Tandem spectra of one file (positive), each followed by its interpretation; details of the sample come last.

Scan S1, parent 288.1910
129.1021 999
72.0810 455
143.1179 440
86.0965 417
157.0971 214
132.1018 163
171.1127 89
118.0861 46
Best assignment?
Ion C13H26N3O4+, likely [M+H]+ of C13H25N3O4; structure open. It comes off at 132 s.
Ranked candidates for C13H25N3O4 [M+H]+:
- Gly-Val-Leu, CC(C)CC(NC(=O)C(NC(=O)CN)C(C)C)C(=O)O: 32%
- Gly-Val-Ile, CCC(C)C(NC(=O)C(NC(=O)CN)C(C)C)C(=O)O: 7%
- not listed: 61%
Peak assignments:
- 171.1127 = C8H15N2O2+
- 157.0971 = C7H13N2O2+
- 143.1179 = C7H15N2O+
- 132.1018 = C6H14NO2+
- 129.1021 = C6H13N2O+
- 118.0861 = C5H12NO2+
- 86.0965 = C5H12N+
- 72.0810 = C4H10N+

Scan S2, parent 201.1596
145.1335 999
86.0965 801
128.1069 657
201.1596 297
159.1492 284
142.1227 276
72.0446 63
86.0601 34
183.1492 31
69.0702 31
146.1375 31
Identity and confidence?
Level 2: C10H20N2O2 | [M+H]+ | CCC(=O)NCCCCCNC(C)=O No standard was run, so an isomer is possible. It comes off at 67 s.
Peak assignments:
- 201.1596 = C10H21N2O2+ precursor
- 183.1492 = C10H19N2O+
- 159.1492 = C8H19N2O+
- 145.1335 = C7H17N2O+ (piece *NCCCCCNC(C)=O)
- 142.1227 = C8H16NO+ (piece *CCCCCNC(=O)CC)
- 128.1069 = C7H14NO+
- 86.0965 = C5H12N+
- 86.0601 = C4H8NO+
- 72.0446 = C3H6NO+
- 69.0702 = C5H9+

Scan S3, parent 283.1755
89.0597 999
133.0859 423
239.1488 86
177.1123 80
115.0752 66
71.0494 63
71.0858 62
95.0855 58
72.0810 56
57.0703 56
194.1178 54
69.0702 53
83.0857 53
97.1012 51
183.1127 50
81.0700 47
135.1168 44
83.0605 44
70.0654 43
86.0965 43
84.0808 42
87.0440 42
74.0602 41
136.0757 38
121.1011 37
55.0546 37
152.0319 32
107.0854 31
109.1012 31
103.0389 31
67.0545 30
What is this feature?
[M+H]+ of C12H26O7. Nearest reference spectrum Hexaethylene glycol, C(COCCOCCOCCOCCO)OCCO; the fit is partial, so an isomer is as likely. It comes off at 62 s.
Peak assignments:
- 239.1488 = C10H23O6+
- 177.1123 = C8H17O4+
- 89.0597 = C4H9O2+
- 87.0440 = C4H7O2+

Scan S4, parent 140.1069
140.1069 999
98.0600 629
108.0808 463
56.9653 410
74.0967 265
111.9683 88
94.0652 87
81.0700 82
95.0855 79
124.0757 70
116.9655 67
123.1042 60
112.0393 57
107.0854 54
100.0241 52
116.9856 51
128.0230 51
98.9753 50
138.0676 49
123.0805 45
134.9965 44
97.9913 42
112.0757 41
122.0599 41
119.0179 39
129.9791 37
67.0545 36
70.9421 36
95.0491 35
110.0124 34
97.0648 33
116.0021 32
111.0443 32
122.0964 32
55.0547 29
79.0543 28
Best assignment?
Ion C8H14NO+, likely [M+H]+ of C8H13NO; structure open. It comes off at 66 s.
Peak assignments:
- 140.1069 = C8H14NO+ precursor
- 124.0757 = C7H10NO+
- 123.0805 = C8H11O+
- 122.0964 = C8H12N+
- 112.0757 = C6H10NO+
- 108.0808 = C7H10N+
- 98.0600 = C5H8NO+
- 97.0648 = C6H9O+
- 95.0855 = C7H11+
- 95.0491 = C6H7O+
- 94.0652 = C6H8N+
- 81.0700 = C6H9+
- 79.0543 = C6H7+
- 74.0967 = C4H12N+
- 67.0545 = C5H7+
- 55.0547 = C4H7+

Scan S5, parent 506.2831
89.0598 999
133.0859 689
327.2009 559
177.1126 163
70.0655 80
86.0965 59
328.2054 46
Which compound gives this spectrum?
Ion C20H44NO13+, likely [M+NH4]+ of C20H40O13; structure open. Class: Organooxygen compounds. It comes off at 108 s.
Ranked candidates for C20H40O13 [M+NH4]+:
- OCCOCCOCCOCCOCCOCCOCCOC1OC(CO)C(O)C(O)C1O (in silico): 20%
- not listed: 80%
Peak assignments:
- 327.2009 = C14H31O8+
- 177.1126 = C8H17O4+
- 89.0598 = C4H9O2+

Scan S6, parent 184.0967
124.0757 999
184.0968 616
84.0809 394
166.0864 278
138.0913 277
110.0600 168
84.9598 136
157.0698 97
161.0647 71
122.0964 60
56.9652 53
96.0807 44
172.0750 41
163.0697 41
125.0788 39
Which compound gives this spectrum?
Composition C9H14NO3+; not identified further. It comes off at 137 s.
Peak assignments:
- 184.0968 = C9H14NO3+ precursor
- 166.0864 = C9H12NO2+
- 138.0913 = C8H12NO+
- 124.0757 = C7H10NO+
- 122.0964 = C8H12N+
- 110.0600 = C6H8NO+
- 96.0807 = C6H10N+
- 84.0809 = C5H10N+

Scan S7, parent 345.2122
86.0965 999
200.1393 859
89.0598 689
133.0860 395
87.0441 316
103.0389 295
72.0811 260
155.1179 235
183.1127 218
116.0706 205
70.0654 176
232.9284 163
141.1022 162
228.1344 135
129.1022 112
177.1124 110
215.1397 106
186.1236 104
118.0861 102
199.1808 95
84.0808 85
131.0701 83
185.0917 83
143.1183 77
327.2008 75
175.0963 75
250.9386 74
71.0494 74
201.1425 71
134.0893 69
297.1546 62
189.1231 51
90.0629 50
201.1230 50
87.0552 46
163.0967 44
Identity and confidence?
Ion C15H29N4O5+, likely [M+H]+ of C15H28N4O5; structure open. It comes off at 101 s.
Peak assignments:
- 327.2008 = C15H27N4O4+
- 297.1546 = C13H21N4O4+
- 228.1344 = C10H18N3O3+
- 215.1397 = C10H19N2O3+
- 201.1230 = C9H17N2O3+
- 200.1393 = C9H18N3O2+
- 199.1808 = C11H23N2O+
- 189.1231 = C8H17N2O3+
- 186.1236 = C8H16N3O2+
- 185.0917 = C8H13N2O3+
- 183.1127 = C9H15N2O2+
- 177.1124 = C8H17O4+
- 175.0963 = C8H15O4+
- 163.0967 = C7H15O4+
- 155.1179 = C8H15N2O+
- 143.1183 = C7H15N2O+
- 141.1022 = C7H13N2O+
- 131.0701 = C6H11O3+
- 129.1022 = C6H13N2O+
- 118.0861 = C5H12NO2+
- 116.0706 = C5H10NO2+
- 103.0389 = C4H7O3+
- 89.0598 = C4H9O2+
- 87.0552 = C3H7N2O+
- 87.0441 = C4H7O2+
- 86.0965 = C5H12N+
- 84.0808 = C5H10N+
- 72.0811 = C4H10N+
- 71.0494 = C4H7O+
- 70.0654 = C4H8N+

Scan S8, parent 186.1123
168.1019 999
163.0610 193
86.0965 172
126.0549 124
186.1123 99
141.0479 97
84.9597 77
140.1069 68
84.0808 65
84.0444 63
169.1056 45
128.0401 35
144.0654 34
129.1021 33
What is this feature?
Ion C9H16NO3+, likely [M+H]+ of C9H15NO3; structure open. It comes off at 130 s.
Peak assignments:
- 186.1123 = C9H16NO3+ precursor
- 168.1019 = C9H14NO2+
- 140.1069 = C8H14NO+
- 126.0549 = C6H8NO2+
- 86.0965 = C5H12N+
- 84.0808 = C5H10N+
- 84.0444 = C4H6NO+

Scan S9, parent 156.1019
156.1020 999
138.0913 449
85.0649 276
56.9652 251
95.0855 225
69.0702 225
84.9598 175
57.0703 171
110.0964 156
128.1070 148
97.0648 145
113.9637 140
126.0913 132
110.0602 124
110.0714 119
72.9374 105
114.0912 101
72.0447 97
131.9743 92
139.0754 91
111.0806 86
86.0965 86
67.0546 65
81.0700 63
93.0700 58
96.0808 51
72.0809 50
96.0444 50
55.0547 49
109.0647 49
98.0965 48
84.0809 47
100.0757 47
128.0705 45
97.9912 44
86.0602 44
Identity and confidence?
Composition C8H14NO2+; not identified further. It comes off at 72 s.
Peak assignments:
- 156.1020 = C8H14NO2+ precursor
- 139.0754 = C8H11O2+
- 138.0913 = C8H12NO+
- 128.1070 = C7H14NO+
- 128.0705 = C6H10NO2+
- 126.0913 = C7H12NO+
- 114.0912 = C6H12NO+
- 111.0806 = C7H11O+
- 110.0964 = C7H12N+
- 110.0602 = C6H8NO+
- 109.0647 = C7H9O+
- 100.0757 = C5H10NO+
- 98.0965 = C6H12N+
- 97.0648 = C6H9O+
- 96.0808 = C6H10N+
- 96.0444 = C5H6NO+
- 95.0855 = C7H11+
- 93.0700 = C7H9+
- 86.0965 = C5H12N+
- 86.0602 = C4H8NO+
- 85.0649 = C5H9O+
- 84.0809 = C5H10N+
- 81.0700 = C6H9+
- 72.0809 = C4H10N+
- 72.0447 = C3H6NO+
- 69.0702 = C5H9+
- 67.0546 = C5H7+
- 57.0703 = C4H9+
- 55.0547 = C4H7+

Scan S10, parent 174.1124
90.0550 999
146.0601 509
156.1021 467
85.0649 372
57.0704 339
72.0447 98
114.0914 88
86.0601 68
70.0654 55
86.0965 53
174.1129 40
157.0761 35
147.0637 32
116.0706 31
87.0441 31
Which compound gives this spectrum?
Ion C8H16NO3+, likely [M+H]+ of C8H15NO3; structure open. It comes off at 67 s.
Peak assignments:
- 174.1129 = C8H16NO3+ precursor
- 156.1021 = C8H14NO2+
- 114.0914 = C6H12NO+
- 90.0550 = C3H8NO2+
- 86.0965 = C5H12N+
- 86.0601 = C4H8NO+
- 85.0649 = C5H9O+
- 72.0447 = C3H6NO+
- 70.0654 = C4H8N+
- 57.0704 = C4H9+

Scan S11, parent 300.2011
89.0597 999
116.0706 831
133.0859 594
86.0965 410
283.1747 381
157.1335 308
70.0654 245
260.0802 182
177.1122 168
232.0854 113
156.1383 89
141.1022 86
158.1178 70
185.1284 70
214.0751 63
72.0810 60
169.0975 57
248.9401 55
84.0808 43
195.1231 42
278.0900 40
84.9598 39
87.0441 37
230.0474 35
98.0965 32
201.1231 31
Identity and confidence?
Composition C12H30NO7+; not identified further. It comes off at 116 s.
Peak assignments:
- 283.1747 = C12H27O7+
- 195.1231 = C8H19O5+
- 158.1178 = C8H16NO2+
- 156.1383 = C9H18NO+
- 89.0597 = C4H9O2+

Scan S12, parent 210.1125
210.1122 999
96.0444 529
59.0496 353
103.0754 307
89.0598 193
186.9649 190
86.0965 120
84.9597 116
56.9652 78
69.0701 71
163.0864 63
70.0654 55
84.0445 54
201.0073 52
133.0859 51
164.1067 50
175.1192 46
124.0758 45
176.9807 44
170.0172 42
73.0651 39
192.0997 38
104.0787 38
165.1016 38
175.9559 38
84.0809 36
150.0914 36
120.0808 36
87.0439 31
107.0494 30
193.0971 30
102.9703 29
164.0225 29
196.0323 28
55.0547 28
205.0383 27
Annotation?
Composition C11H16NO3+; not identified further. It comes off at 69 s.
Peak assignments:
- 210.1122 = C11H16NO3+ precursor
- 164.1067 = C10H14NO+
- 150.0914 = C9H12NO+
- 124.0758 = C7H10NO+
- 120.0808 = C8H10N+
- 107.0494 = C7H7O+
- 103.0754 = C5H11O2+
- 96.0444 = C5H6NO+
- 87.0439 = C4H7O2+
- 86.0965 = C5H12N+
- 84.0809 = C5H10N+
- 84.0445 = C4H6NO+
- 73.0651 = C4H9O+
- 70.0654 = C4H8N+
- 69.0701 = C5H9+
- 59.0496 = C3H7O+
- 55.0547 = C4H7+

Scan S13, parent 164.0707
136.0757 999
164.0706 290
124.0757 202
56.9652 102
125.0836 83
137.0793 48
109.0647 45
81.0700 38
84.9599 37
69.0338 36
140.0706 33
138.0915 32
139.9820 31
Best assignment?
Composition C9H10NO2+; not identified further. It comes off at 123 s.
Peak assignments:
- 164.0706 = C9H10NO2+ precursor
- 136.0757 = C8H10NO+
- 109.0647 = C7H9O+

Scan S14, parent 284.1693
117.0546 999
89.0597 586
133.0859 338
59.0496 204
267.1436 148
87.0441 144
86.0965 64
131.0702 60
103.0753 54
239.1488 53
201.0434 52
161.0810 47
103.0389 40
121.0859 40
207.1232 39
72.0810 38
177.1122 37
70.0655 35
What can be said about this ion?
Ion C11H26NO7+, likely [M+NH4]+ of C11H22O7; structure open. It comes off at 122 s.
Ranked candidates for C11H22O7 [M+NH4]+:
- O=COCCOCCOCCOCCOCCO (in silico): 13%
- COC(=O)COCCOCCOCCOCCO: 6%
- not listed: 81%
Peak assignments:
- 267.1436 = C11H23O7+
- 239.1488 = C10H23O6+
- 131.0702 = C6H11O3+
- 121.0859 = C5H13O3+
- 117.0546 = C5H9O3+
- 103.0753 = C5H11O2+
- 103.0389 = C4H7O3+
- 89.0597 = C4H9O2+
- 87.0441 = C4H7O2+
- 59.0496 = C3H7O+

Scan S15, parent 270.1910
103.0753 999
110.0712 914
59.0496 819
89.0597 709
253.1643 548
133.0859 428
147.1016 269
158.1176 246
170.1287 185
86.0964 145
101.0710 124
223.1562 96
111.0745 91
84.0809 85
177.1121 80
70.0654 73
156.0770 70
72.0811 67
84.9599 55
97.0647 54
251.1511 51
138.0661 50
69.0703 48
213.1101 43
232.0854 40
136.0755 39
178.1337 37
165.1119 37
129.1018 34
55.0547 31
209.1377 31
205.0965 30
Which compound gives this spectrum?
Composition C11H28NO6+; not identified further. It comes off at 114 s.
Peak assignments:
- 253.1643 = C11H25O6+
- 177.1121 = C8H17O4+
- 158.1176 = C8H16NO2+
- 147.1016 = C7H15O3+
- 103.0753 = C5H11O2+
- 97.0647 = C6H9O+
- 89.0597 = C4H9O2+
- 69.0703 = C5H9+
- 59.0496 = C3H7O+

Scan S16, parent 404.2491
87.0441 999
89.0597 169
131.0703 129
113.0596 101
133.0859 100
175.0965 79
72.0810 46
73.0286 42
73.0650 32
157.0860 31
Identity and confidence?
Composition C16H38NO10+; not identified further. This ion alone may not settle the call. It comes off at 137 s.
Peak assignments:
- 175.0965 = C8H15O4+
- 131.0703 = C6H11O3+
- 113.0596 = C6H9O2+
- 89.0597 = C4H9O2+
- 87.0441 = C4H7O2+
- 73.0286 = C3H5O2+
- 72.0810 = C4H10N+

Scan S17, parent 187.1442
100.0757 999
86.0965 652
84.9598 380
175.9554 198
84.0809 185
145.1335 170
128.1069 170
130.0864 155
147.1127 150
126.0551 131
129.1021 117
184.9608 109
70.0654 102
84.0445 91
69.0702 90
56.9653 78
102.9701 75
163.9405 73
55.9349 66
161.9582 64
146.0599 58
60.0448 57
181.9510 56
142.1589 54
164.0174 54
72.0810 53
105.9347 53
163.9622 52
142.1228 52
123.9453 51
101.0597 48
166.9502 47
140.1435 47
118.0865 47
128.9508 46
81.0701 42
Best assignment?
Ion C9H19N2O2+, likely [M+H]+ of C9H18N2O2; structure open. It comes off at 105 s.
Ranked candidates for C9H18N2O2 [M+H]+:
- N-(5-acetamidopentyl)acetamide, CC(=O)NCCCCCNC(C)=O: 19%
- not listed: 81%
Peak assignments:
- 147.1127 = C6H15N2O2+
- 145.1335 = C7H17N2O+
- 142.1228 = C8H16NO+
- 130.0864 = C6H12NO2+
- 129.1021 = C6H13N2O+
- 128.1069 = C7H14NO+
- 118.0865 = C5H12NO2+
- 101.0597 = C5H9O2+
- 100.0757 = C5H10NO+
- 86.0965 = C5H12N+
- 84.0809 = C5H10N+
- 84.0445 = C4H6NO+
- 81.0701 = C6H9+
- 72.0810 = C4H10N+
- 70.0654 = C4H8N+
- 69.0702 = C5H9+
- 60.0448 = C2H6NO+

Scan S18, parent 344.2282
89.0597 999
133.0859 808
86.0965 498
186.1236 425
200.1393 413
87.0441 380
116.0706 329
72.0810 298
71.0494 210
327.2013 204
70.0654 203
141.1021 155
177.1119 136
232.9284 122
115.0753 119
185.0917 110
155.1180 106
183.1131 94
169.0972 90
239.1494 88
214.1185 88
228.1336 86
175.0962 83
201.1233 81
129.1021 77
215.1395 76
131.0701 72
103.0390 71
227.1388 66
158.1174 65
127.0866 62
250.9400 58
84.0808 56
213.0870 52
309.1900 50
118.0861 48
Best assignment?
Composition C14H34NO8+; not identified further. Class: Organooxygen compounds. It comes off at 107 s.
Peak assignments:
- 327.2013 = C14H31O8+
- 309.1900 = C14H29O7+
- 239.1494 = C10H23O6+
- 177.1119 = C8H17O4+
- 175.0962 = C8H15O4+
- 158.1174 = C8H16NO2+
- 131.0701 = C6H11O3+
- 115.0753 = C6H11O2+
- 103.0390 = C4H7O3+
- 89.0597 = C4H9O2+
- 87.0441 = C4H7O2+
- 71.0494 = C4H7O+

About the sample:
Source: Homo sapiens
MS platform: Q Exactive
Study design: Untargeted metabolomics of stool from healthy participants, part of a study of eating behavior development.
Sample metadata: extract: ethanol-water (9:1); clinical group: healthy; method: C18 RP-UHPLC, Q Exactive, positive mode; material: stool
Project: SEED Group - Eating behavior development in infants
Tags: Metabolomics
